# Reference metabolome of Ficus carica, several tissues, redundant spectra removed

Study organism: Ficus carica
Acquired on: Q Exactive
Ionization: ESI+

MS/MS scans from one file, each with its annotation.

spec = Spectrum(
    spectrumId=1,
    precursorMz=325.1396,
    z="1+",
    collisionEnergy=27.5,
    ions=[(57.0345, 4, "C3H5O+"), (69.0343, 18, "C4H5O+"), (70.0662, 4), (91.0547, 4), (95.0859, 5, "C7H11+"), (145.0762, 9, "C9H9N2+"), (147.0918, 100, "C9H11N2+"), (163.0390, 7, "C9H7O3+"), (173.0708, 4), (191.0816, 100, "C10H11N2O2+"), (209.0444, 4), (281.1497, 49, "C14H21N2O4+"), (307.1296, 10, "C15H19N2O5+"), (325.1392, 80, "precursor")]
)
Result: Likely formula C15H20N2O6 ([M+H]+, ion C15H21N2O6+). Confidence 0.72.
Structure candidates for C15H20N2O6 [M+H]+, most likely first: 0.20 Quinoxalinedione + 2Methyl +, Cc1cc2[nH]c(=O)c(=O)n(CC(O)C(O)C(O)CO)c2cc1C | 0.16 Cc1cc2nc(C(=O)O)n(CC(O)C(O)C(O)CO)c2cc1C (in silico) | 0.64 something else

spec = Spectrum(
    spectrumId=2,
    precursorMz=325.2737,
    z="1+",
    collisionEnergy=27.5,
    ions=[(55.0552, 36, "C4H7+"), (67.0551, 31, "C5H7+"), (69.0708, 50, "C5H9+"), (81.0706, 90, "C6H9+"), (83.0863, 22, "C6H11+"), (85.0655, 19, "C5H9O+"), (93.0705, 18, "C7H9+"), (95.0862, 100, "C7H11+"), (97.1019, 27, "C7H13+"), (107.0861, 22, "C8H11+"), (109.1017, 46, "C8H13+"), (123.1172, 25, "C9H15+"), (307.2631, 26, "C20H35O2+"), (325.2758, 26, "precursor")]
)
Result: Ion formula C20H37O3+; adduct and structure open. Confidence 1.00.

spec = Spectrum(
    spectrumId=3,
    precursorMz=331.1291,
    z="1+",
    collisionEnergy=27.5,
    ions=[(98.9848, 6), (162.0549, 8, "C9H8NO2+"), (189.0662, 9, "C10H9N2O2+"), (201.1020, 6, "C12H13N2O+"), (215.0819, 15, "C12H11N2O2+"), (215.1169, 6), (229.0972, 14, "C13H13N2O2+"), (243.1130, 6, "C14H15N2O2+"), (257.0930, 9, "C14H13N2O3+"), (257.1285, 7, "C15H17N2O2+"), (271.1079, 7, "C15H15N2O3+"), (285.1238, 9, "C16H17N2O3+"), (313.1183, 18, "C17H17N2O4+"), (331.1290, 100, "precursor")]
)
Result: Ion formula probably C17H19N2O5+. Confidence 0.58.

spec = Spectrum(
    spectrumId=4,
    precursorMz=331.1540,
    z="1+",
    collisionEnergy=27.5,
    ions=[(91.0549, 34, "C7H7+"), (98.9846, 26), (119.0496, 18, "C8H7O+"), (137.0598, 84, "C8H9O2+"), (151.0755, 100, "C9H11O2+"), (163.0754, 24, "C10H11O2+"), (167.0858, 20, "C13H11+"), (189.0912, 37, "C12H13O2+"), (195.0805, 28, "C14H11O+"), (227.1066, 28, "C15H15O2+"), (253.1223, 19, "C17H17O2+"), (255.1018, 31, "C16H15O3+"), (285.1124, 18, "C17H17O4+"), (287.1278, 50, "C17H19O4+")]
)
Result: Ion formula C19H23O5+; adduct and structure open. Confidence 1.00.

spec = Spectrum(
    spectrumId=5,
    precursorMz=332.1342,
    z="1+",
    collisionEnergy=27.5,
    ions=[(69.0343, 4, "C4H5O+"), (69.0708, 5, "C5H9+"), (72.0816, 7), (84.0451, 11), (85.0291, 19, "C4H5O2+"), (86.0971, 100), (97.0290, 5, "C5H5O2+"), (98.9847, 14), (107.0496, 7, "C7H7O+"), (127.0391, 5, "C6H7O3+"), (145.0497, 6, "C6H9O4+"), (152.0710, 4, "C8H10NO2+"), (203.1393, 12), (243.1344, 8)]
)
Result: Ion formula C14H22NO8+; adduct and structure open. Confidence 1.00.

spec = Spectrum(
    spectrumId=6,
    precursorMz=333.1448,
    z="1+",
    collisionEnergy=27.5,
    ions=[(79.0551, 6, "C6H7+"), (96.0814, 13, "C6H10N+"), (98.9848, 6), (124.0759, 7, "C7H10NO+"), (126.0917, 17, "C7H12NO+"), (152.0708, 100, "C8H10NO2+"), (162.0552, 37, "C9H8NO2+"), (166.0502, 75, "C8H8NO3+"), (180.0657, 24, "C9H10NO3+"), (208.0608, 65, "C10H10NO4+"), (273.1243, 5, "C15H17N2O3+"), (287.1396, 7, "C16H19N2O3+"), (315.1342, 7, "C17H19N2O4+"), (333.1447, 21, "precursor")]
)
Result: Likely formula C17H20N2O5 ([M+H]+, ion C17H21N2O5+). Confidence 0.81.

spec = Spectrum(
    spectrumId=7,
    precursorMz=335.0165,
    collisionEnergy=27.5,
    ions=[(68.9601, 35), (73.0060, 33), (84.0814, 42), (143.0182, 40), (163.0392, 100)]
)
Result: No annotation.

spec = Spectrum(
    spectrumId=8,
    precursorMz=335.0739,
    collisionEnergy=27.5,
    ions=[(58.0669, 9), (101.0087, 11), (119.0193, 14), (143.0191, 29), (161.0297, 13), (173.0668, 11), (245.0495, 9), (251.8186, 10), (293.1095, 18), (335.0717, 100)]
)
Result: No confident match or formula.

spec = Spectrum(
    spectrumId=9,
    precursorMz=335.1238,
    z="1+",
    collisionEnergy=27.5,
    ions=[(69.0707, 100, "C5H9+"), (97.0653, 17, "C6H9O+"), (150.0551, 76, "C8H8NO2+"), (166.0501, 32, "C8H8NO3+"), (176.0342, 9, "C9H6NO3+"), (200.1071, 9, "C13H14NO+"), (202.1230, 8, "C13H16NO+"), (218.1176, 30, "C13H16NO2+"), (228.1021, 18, "C14H14NO2+"), (246.1128, 27, "C14H16NO3+"), (287.1026, 8, "C15H15N2O4+"), (289.1187, 11, "C15H17N2O4+"), (317.1134, 25, "C16H17N2O5+"), (335.1243, 20, "precursor")]
)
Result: Ion formula C16H19N2O6+; adduct and structure open. Confidence 0.95.

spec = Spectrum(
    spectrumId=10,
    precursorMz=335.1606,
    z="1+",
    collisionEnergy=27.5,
    ions=[(84.0815, 11, "C5H10N+"), (108.0812, 29, "C7H10N+"), (120.0810, 15, "C8H10N+"), (136.0759, 100, "C8H10NO+"), (138.0914, 12, "C8H12NO+"), (152.0708, 16, "C8H10NO2+"), (154.0865, 13, "C8H12NO2+"), (164.0709, 33, "C9H10NO2+"), (237.0070, 18), (289.1183, 23, "C15H17N2O4+"), (289.1548, 13, "C16H21N2O3+"), (317.1129, 21), (317.1497, 17, "C17H21N2O4+"), (335.1601, 83, "precursor")]
)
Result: Ion formula C17H23N2O5+; adduct and structure open. Confidence 0.93.

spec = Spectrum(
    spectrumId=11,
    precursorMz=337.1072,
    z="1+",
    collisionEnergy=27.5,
    ions=[(67.0551, 2, "C5H7+"), (79.0550, 1, "C6H7+"), (81.0707, 3, "C6H9+"), (95.0863, 2), (107.0498, 2, "C7H7O+"), (135.0443, 4, "C8H7O2+"), (200.0470, 2, "C12H8O3+•"), (201.0549, 2, "C12H9O3+"), (245.0957, 1, "C18H13O+"), (305.0805, 1, "C19H13O4+"), (319.0966, 11, "C20H15O4+"), (321.0760, 11, "C19H13O5+"), (322.0836, 5, "C19H14O5+•"), (337.1070, 100, "precursor")]
)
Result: Ion formula C20H17O5+; adduct and structure open. Confidence 1.00.

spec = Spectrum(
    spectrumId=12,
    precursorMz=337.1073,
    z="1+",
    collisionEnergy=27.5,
    ions=[(153.0184, 49, "C7H5O4+"), (165.0700, 2, "C13H9+"), (171.0804, 3, "C12H11O+"), (183.0806, 3, "C13H11O+"), (185.0959, 2), (211.0752, 5, "C14H11O2+"), (253.0495, 5, "C15H9O4+"), (267.0657, 3, "C16H11O4+"), (283.0601, 3, "C16H11O5+"), (295.0605, 10, "C17H11O5+"), (319.0965, 4, "C20H15O4+"), (321.0764, 3, "C19H13O5+"), (322.0837, 3), (337.1071, 100, "precursor")]
)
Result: Level 3: related to the [M+H]+ ion of Corylin, CC1(C)C=Cc2cc(-c3coc4cc(O)ccc4c3=O)ccc2O1, with +O (+15.9949 Da). (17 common, 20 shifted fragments) So [M+H]+ of C20H16O5. Probably an extra oxygen (hydroxylated or oxidized form); the site is not known. The link is tentative.

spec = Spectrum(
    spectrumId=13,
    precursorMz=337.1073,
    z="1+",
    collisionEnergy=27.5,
    ions=[(55.0551, 5, "C4H7+"), (69.0707, 4, "C5H9+"), (81.0706, 7, "C6H9+"), (93.0704, 5, "C7H9+"), (95.0862, 6), (97.1017, 5), (105.0705, 4, "C8H9+"), (107.0860, 5, "C8H11+"), (153.0184, 28, "C7H5O4+"), (267.0654, 5, "C16H11O4+"), (283.0604, 14, "C16H11O5+"), (295.0608, 10, "C17H11O5+"), (319.0968, 7, "C20H15O4+"), (337.1071, 100, "precursor")]
)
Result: Ion formula C20H17O5+; adduct and structure open. Confidence 1.00.

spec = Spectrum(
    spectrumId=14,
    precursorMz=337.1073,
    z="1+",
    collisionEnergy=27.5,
    ions=[(153.0184, 40, "C7H5O4+"), (171.0807, 1, "C12H11O+"), (183.0809, 2, "C13H11O+"), (211.0756, 6, "C14H11O2+"), (255.0649, 2, "C15H11O4+"), (267.0644, 2), (283.0597, 3, "C16H11O5+"), (295.0605, 11, "C17H11O5+"), (303.0646, 1), (304.0729, 1), (319.0971, 5, "C20H15O4+"), (321.0767, 4, "C19H13O5+"), (322.0836, 3), (337.1071, 100, "precursor")]
)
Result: Level 3: related to the [M+H]+ ion of Corylin, CC1(C)C=Cc2cc(-c3coc4cc(O)ccc4c3=O)ccc2O1, with +O (+15.9949 Da). (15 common, 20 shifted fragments) So [M+H]+ of C20H16O5. Likely change: an extra oxygen (hydroxylated or oxidized form). The formula is firmer than the structure.

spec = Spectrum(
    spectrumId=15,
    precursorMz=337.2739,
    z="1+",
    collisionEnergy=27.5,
    ions=[(55.0551, 55, "C4H7+"), (67.0551, 41, "C5H7+"), (69.0707, 97, "C5H9+"), (81.0706, 88, "C6H9+"), (93.0704, 46, "C7H9+"), (95.0861, 97, "C7H11+"), (97.1017, 100, "C7H13+"), (107.0860, 50, "C8H11+"), (109.1016, 34, "C8H13+"), (123.1171, 48, "C9H15+"), (139.1119, 55, "C9H15O+"), (149.1327, 45, "C11H17+"), (153.0184, 88), (171.1381, 54, "C10H19O2+")]
)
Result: Ion formula C21H37O3+; adduct and structure open. Confidence 0.98.

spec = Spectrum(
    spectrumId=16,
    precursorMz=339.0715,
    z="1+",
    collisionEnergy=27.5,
    ions=[(70.0659, 10), (72.0817, 8), (84.0816, 9), (117.0337, 8, "C8H5O+"), (119.0496, 7, "C8H7O+"), (135.0442, 19, "C8H7O2+"), (145.0289, 7, "C9H5O2+"), (147.0442, 49, "C9H7O2+"), (148.1120, 9), (163.0391, 100, "C9H7O3+"), (203.0341, 89, "C11H7O4+"), (231.0288, 12, "C12H7O5+"), (261.0396, 6, "C13H9O6+"), (279.0493, 7)]
)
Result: C15H15O9+ fits the precursor and fragments; [M+H]+ of C15H14O9. Structure not assigned.

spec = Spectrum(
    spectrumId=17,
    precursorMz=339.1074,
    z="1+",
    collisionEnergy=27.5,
    ions=[(69.0343, 12, "C4H5O+"), (70.0660, 8), (72.0816, 6), (91.0549, 100, "C7H7+"), (119.0497, 7, "C8H7O+"), (125.0962, 11, "C8H13O+"), (147.0442, 24, "C9H7O2+"), (177.0546, 7, "C10H9O3+"), (205.0497, 7, "C11H9O4+"), (283.0609, 9), (295.0594, 6), (311.0912, 18), (321.0760, 6), (324.0648, 7)]
)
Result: Ion formula C16H19O8+; adduct and structure open. Confidence 0.94.
Structure candidates for C16H18O8 [M+H]+, most likely first: 0.20 C=C(C)C(=O)OCC(=O)OC1C2CC3C1OC(=O)C3C2C(=O)OC | 0.80 something else

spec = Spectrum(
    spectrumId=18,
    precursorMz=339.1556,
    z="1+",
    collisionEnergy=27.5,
    ions=[(69.0344, 3), (85.0291, 7, "C4H5O2+"), (97.0290, 3), (98.9759, 7), (132.0810, 5, "C9H10N+"), (160.0759, 100, "C10H10NO+"), (163.0391, 6, "C9H7O3+"), (168.0542, 5), (177.1024, 8, "C10H13N2O+"), (219.0176, 4), (322.1284, 14, "C16H20NO6+"), (339.1550, 3, "precursor")]
)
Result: Likely formula C16H22N2O6 ([M+H]+, ion C16H23N2O6+). Confidence 0.94.
Structure candidates for C16H22N2O6 [M+H]+, most likely first: 0.09 NCCc1c[nH]c2ccc(OC3OC(CO)C(O)C(O)C3O)cc12 (in silico) | 0.03 NCCc1cn(C2CC(O)C(O)C(O)(CO)O2)c2ccc(O)cc12 | 0.03 NCCc1c[nH]c2cc(OC3OC(CO)C(O)C(O)C3O)ccc12 (in silico) | 0.85 something else

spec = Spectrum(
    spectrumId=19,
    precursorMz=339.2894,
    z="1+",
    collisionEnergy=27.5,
    ions=[(55.0551, 34, "C4H7+"), (57.0344, 11, "C3H5O+"), (57.0708, 11, "C4H9+"), (67.0551, 22, "C5H7+"), (69.0707, 42, "C5H9+"), (79.0549, 10, "C6H7+"), (81.0706, 22, "C6H9+"), (83.0862, 25, "C6H11+"), (93.0705, 12, "C7H9+"), (95.0861, 22, "C7H11+"), (97.1017, 14, "C7H13+"), (109.1016, 11, "C8H13+"), (121.1014, 9, "C9H13+"), (339.2894, 100, "precursor")]
)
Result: Likely formula C21H40O4 ([M+H-H2O]+, ion C21H39O3+). Likely class: Glycerolipids. Confidence 0.98.

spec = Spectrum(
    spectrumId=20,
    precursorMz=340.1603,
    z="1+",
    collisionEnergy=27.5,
    ions=[(69.0343, 37, "C4H5O+"), (70.0660, 16), (81.0342, 23, "C5H5O+"), (85.0291, 100, "C4H5O2+"), (87.0083, 41, "C3H3O3+"), (97.0290, 33, "C5H5O2+"), (99.0446, 14, "C5H7O2+"), (105.0187, 79, "C3H5O4+"), (109.0288, 26, "C6H5O2+"), (127.0393, 75, "C6H7O3+"), (137.0601, 8, "C8H9O2+"), (145.0498, 33, "C6H9O4+"), (159.0295, 13, "C6H7O5+"), (231.0504, 20)]
)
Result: Likely formula C13H22O9 ([M+NH4]+, ion C13H26NO9+). Confidence 0.98.
Structure candidates for C13H22O9 [M+NH4]+, most likely first: 0.11 CCCCOC1OC(COC(=O)CC(=O)O)C(O)C(O)C1O (in silico) | 0.03 CC(C)COC1OC(COC(=O)CC(=O)O)C(O)C(O)C1O (in silico) | 0.86 something else

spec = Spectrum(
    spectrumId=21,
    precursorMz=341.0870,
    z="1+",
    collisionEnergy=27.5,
    ions=[(123.0443, 9, "C7H7O2+"), (133.0286, 8, "C8H5O2+"), (179.0340, 100, "C9H7O4+")]
)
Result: [M+H]+, C15H16O9, O=c1ccc2cc(OC3OC(CO)C(O)C(O)C3O)c(O)cc2o1, Esculin [level 2] Alternative with the same formula: Cichoriin (O=c1ccc2cc(O)c(OC3OC(CO)C(O)C(O)C3O)cc2o1).

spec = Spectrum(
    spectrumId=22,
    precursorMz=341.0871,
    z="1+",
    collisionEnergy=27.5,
    ions=[(123.0444, 10, "C7H7O2+"), (133.0286, 9, "C8H5O2+"), (151.0391, 3, "C8H7O3+"), (175.0392, 6), (179.0341, 100, "C9H7O4+"), (191.0340, 13), (203.0340, 5), (221.0446, 24), (245.0449, 6), (323.0757, 3), (341.0875, 6, "precursor")]
)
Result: C15H16O9, [M+H]+: Esculin or an isomer (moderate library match). O=c1ccc2cc(OC3OC(CO)C(O)C(O)C3O)c(O)cc2o1 Ambiguous: Cichoriin (O=c1ccc2cc(O)c(OC3OC(CO)C(O)C(O)C3O)cc2o1) fits too.

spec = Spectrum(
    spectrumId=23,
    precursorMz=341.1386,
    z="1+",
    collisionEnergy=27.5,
    ions=[(145.1014, 8, "C11H13+"), (155.0857, 31, "C12H11+"), (158.0729, 16, "C11H10O+•"), (173.0964, 100, "C12H13O+"), (215.1075, 5, "C14H15O2+"), (285.0761, 4)]
)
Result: Ion formula C20H21O5+; adduct and structure open. Confidence 0.96.

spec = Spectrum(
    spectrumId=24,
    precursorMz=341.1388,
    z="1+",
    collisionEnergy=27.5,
    ions=[(69.0708, 12), (131.0496, 8, "C9H7O+"), (147.0440, 5), (153.0184, 100, "C7H5O4+"), (159.0444, 8, "C10H7O2+"), (171.0287, 6), (173.0600, 11, "C11H9O2+"), (197.0603, 5, "C13H9O2+"), (215.0699, 5, "C13H11O3+"), (215.1065, 5, "C14H15O2+"), (221.0600, 8, "C15H9O2+"), (267.0655, 46, "C16H11O4+"), (285.0763, 21, "C16H13O5+"), (341.1385, 28, "precursor")]
)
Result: Level 3: C20H20O5 | [M+H]+ | 5,7-dihydroxy-2-[4-hydroxy-3-(3-methylbut-2-enyl)phenyl]-2,3-dihydrochromen-4-one or isomer | CC(C)=CCc1cc(C2CC(=O)c3c(O)cc(O)cc3O2)ccc1O

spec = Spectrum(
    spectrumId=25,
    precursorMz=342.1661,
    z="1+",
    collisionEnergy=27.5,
    ions=[(69.0707, 4, "C5H9+"), (70.0660, 9, "C4H8N+"), (86.0971, 12, "C5H12N+"), (99.0559, 7, "C4H7N2O+"), (111.0557, 28, "C5H7N2O+"), (122.0969, 6, "C8H12N+"), (125.0712, 13, "C6H9N2O+"), (126.0554, 5, "C6H8NO2+"), (139.0503, 42, "C6H7N2O2+"), (150.0917, 7, "C9H12NO+"), (167.1181, 20, "C9H15N2O+"), (195.1131, 100, "C10H15N2O2+"), (223.1074, 5, "C11H15N2O3+"), (324.1558, 25, "C15H22N3O5+")]
)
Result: Likely formula C15H23N3O6 ([M+H]+, ion C15H24N3O6+). Confidence 0.89.

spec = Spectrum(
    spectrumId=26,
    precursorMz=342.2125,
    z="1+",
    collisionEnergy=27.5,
    ions=[(55.0552, 5, "C4H7+"), (57.0707, 7, "C4H9+"), (70.0660, 100), (85.0291, 8, "C4H5O2+"), (86.0971, 20), (89.0603, 14, "C4H9O2+"), (97.0291, 4), (101.0967, 9, "C6H13O+"), (107.0708, 18, "C4H11O3+"), (163.1331, 49, "C8H19O3+"), (183.1493, 20), (211.1442, 11), (229.1548, 17), (297.0771, 8)]
)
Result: Ion formula C14H32NO8+; adduct and structure open. Confidence 1.00.

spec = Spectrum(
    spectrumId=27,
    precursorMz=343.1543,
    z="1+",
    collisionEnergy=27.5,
    ions=[(91.0549, 3), (119.0495, 4), (133.0650, 12, "C9H9O+"), (157.1013, 11, "C12H13+"), (175.1119, 100, "C12H15O+")]
)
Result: Ion formula C20H23O5+; adduct and structure open. Confidence 0.99.

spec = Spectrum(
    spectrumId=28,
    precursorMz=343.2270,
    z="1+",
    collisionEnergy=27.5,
    ions=[(67.0551, 22, "C5H7+"), (81.0707, 30, "C6H9+"), (91.0549, 28, "C7H7+"), (93.0705, 56, "C7H9+"), (95.0498, 43, "C6H7O+"), (95.0861, 61, "C7H11+"), (105.0703, 69, "C8H9+"), (107.0861, 47, "C8H11+"), (117.0703, 26, "C9H9+"), (145.1013, 79, "C11H13+"), (151.0754, 42, "C9H11O2+"), (163.1120, 58, "C11H15O+"), (221.1539, 32, "C14H21O2+"), (343.2268, 100, "precursor")]
)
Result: Ion formula C22H31O3+; adduct and structure open. Confidence 1.00.

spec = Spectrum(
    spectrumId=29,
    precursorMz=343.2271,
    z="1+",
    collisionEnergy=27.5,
    ions=[(91.0549, 35, "C7H7+"), (93.0705, 74, "C7H9+"), (95.0498, 55, "C6H7O+"), (95.0861, 83, "C7H11+"), (105.0704, 90, "C8H9+"), (107.0860, 58, "C8H11+"), (117.0702, 32, "C9H9+"), (119.0860, 33, "C9H11+"), (123.0808, 29, "C8H11O+"), (145.1014, 100, "C11H13+"), (151.0756, 54, "C9H11O2+"), (163.1119, 67, "C11H15O+"), (221.1534, 30), (343.2270, 83, "precursor")]
)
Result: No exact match. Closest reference: Tibolone, C#CC1(O)CCC2C3C(C)CC4=C(CCC(=O)C4)C3CCC21C ([M+H]+ 313.2162), shifted by +30.0106 (+CH2O). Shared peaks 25, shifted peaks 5. So [M+H]+ of C22H30O3. Treat the relationship as a lead only.

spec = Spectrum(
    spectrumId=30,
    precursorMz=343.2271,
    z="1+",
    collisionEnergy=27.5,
    ions=[(91.0549, 38, "C7H7+"), (93.0705, 82, "C7H9+"), (95.0497, 59, "C6H7O+"), (95.0862, 99, "C7H11+"), (105.0704, 95, "C8H9+"), (107.0860, 59, "C8H11+"), (117.0702, 37, "C9H9+"), (119.0860, 34, "C9H11+"), (123.0810, 32, "C8H11O+"), (145.1013, 100, "C11H13+"), (151.0756, 53, "C9H11O2+"), (163.1120, 68, "C11H15O+"), (221.1535, 38), (343.2271, 90, "precursor")]
)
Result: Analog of Tibolone (C#CC1(O)CCC2C3C(C)CC4=C(CCC(=O)C4)C3CCC21C); mass difference +30.0106, +CH2O. (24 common, 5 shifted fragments) That gives C22H30O3 ([M+H]+). The link is tentative.

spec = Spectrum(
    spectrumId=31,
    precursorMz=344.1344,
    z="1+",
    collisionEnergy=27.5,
    ions=[(69.0343, 4), (70.0659, 4), (85.0291, 16, "C4H5O2+"), (86.0971, 4), (91.0549, 6, "C7H7+"), (97.0290, 4), (119.0495, 19, "C8H7O+"), (145.0494, 4, "C6H9O4+"), (147.0442, 100, "C9H7O2+"), (165.0549, 54, "C9H9O3+")]
)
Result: Likely formula C15H18O8 ([M+NH4]+, ion C15H22NO8+). Confidence 0.98.
Structure candidates for C15H18O8 [M+NH4]+, most likely first: 0.30 O=C(O)C=Cc1ccc(OC2OC(CO)C(O)C(O)C2O)cc1 | 0.08 Coumaroyl Hexoside, O=C(C=Cc1ccc(O)cc1)OC1OC(CO)C(O)C(O)C1O | 0.05 O=C(O)C=Cc1ccccc1OC1OC(CO)C(O)C(O)C1O | 0.57 something else

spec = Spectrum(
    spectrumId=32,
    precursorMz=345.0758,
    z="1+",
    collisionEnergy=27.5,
    ions=[(202.0778, 9, "C16H10+•"), (215.0856, 10, "C17H11+"), (245.0962, 9, "C18H13O+"), (255.0806, 10, "C19H11O+"), (258.0678, 9, "C18H10O2+•"), (261.0912, 7, "C18H13O2+"), (271.0754, 17, "C19H11O2+"), (273.0909, 8, "C19H13O2+"), (289.0857, 8, "C19H13O3+"), (299.0700, 9, "C20H11O3+"), (301.0499, 13), (317.0808, 16, "C20H13O4+"), (327.0645, 8), (345.0755, 100, "precursor")]
)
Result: Ion formula C21H13O5+; adduct and structure open. Confidence 0.99.

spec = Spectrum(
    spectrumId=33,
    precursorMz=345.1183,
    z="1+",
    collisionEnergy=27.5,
    ions=[(55.0188, 12, "C3H3O+"), (70.0660, 14), (72.0816, 18), (85.0290, 9, "C4H5O2+"), (86.0972, 9), (135.0443, 15, "C8H7O2+"), (137.0599, 29, "C8H9O2+"), (147.0442, 100, "C9H7O2+"), (161.0598, 10, "C10H9O2+"), (165.0549, 16, "C9H9O3+"), (177.0548, 13, "C10H9O3+"), (189.0548, 65, "C11H9O3+"), (207.0653, 14, "C11H11O4+"), (231.0651, 27, "C13H11O4+")]
)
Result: Formula only (level 4): C15H20O9, [M+H]+.
